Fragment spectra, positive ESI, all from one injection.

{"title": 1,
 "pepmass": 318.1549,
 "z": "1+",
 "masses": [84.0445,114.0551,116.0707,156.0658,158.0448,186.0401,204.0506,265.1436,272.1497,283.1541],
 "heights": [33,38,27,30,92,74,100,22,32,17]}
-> Likely formula C14H23NO7 ([M+H]+, ion C14H24NO7+). Likely class: Carboxylic acids and derivatives. Eluted at 145 s.
Peak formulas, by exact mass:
  84.0445 C4H6NO+
  114.0551 C5H8NO2+
  116.0707 C5H10NO2+
  156.0658 C7H10NO3+ loss of C7H14O4
  158.0448 C6H8NO4+ loss of C8H16O3
  186.0401 C7H8NO5+ loss of C7H16O2
  204.0506 C7H10NO6+ loss of C7H14O
  272.1497 C13H22NO5+ loss of CH2O2

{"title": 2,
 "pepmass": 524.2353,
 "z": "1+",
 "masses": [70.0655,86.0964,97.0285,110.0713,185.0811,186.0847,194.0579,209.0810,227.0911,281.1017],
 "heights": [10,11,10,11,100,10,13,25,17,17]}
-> Likely formula C22H34O13 ([M+NH4]+, ion C22H38NO13+). Likely class: Organooxygen compounds. Eluted at 134 s.
Peak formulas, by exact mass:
  97.0285 C5H5O2+
  185.0811 C9H13O4+
  194.0579 C10H10O4+•
  209.0810 C11H13O4+
  227.0911 C11H15O5+
  281.1017 C14H17O6+

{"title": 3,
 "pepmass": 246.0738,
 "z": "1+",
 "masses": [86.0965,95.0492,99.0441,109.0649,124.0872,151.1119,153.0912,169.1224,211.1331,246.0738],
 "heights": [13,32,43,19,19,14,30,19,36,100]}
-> Likely formula C11H13NO4 ([M+Na]+, ion C11H13NNaO4+). This ion alone may not settle the call. Eluted at 141 s.
Peak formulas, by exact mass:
  95.0492 C6H7O+ loss of C5H6NNaO3
  99.0441 C5H7O2+ loss of C6H6NNaO2
  109.0649 C7H9O+ loss of C4H4NNaO3
  153.0912 C9H13O2+ loss of C2NNaO2
  246.0738 precursor

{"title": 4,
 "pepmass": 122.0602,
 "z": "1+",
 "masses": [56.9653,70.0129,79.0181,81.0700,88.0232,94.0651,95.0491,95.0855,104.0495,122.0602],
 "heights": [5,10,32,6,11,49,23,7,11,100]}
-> The ion is C7H8NO+. Eluted at 137 s.
Peak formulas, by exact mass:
  79.0181 C5H3O+ loss of C2H5N
  94.0651 C6H8N+ loss of CO
  95.0491 C6H7O+ loss of HCN
  104.0495 C7H6N+ loss of H2O
  122.0602 precursor
Possible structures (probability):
  Benzamide, NC(=O)c1ccccc1 as [M+H]+ 9%
  Gabaculine, NC1C=CC=C(C(=O)O)C1 as [M+H-H2O]+ 7%
  NC=C1C=CC=CC1=O as [M+H]+ 3%
  6-aminocyclohexa-1,3-diene-1-carboxylic acid, NC1CC=CC=C1C(=O)O as [M+H-H2O]+ 3%
  none of these 78%

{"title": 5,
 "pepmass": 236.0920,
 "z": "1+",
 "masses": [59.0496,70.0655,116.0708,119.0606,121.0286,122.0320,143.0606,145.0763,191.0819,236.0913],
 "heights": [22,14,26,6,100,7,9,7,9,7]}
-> Likely formula C12H13NO4 ([M+H]+, ion C12H14NO4+). Eluted at 147 s.
Peak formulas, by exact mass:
  59.0496 C3H7O+ loss of C9H7NO3
  70.0655 C4H8N+ loss of C8H6O4
  116.0708 C5H10NO2+ loss of C7H4O2
  121.0286 C7H5O2+ loss of C5H9NO2
  236.0913 precursor
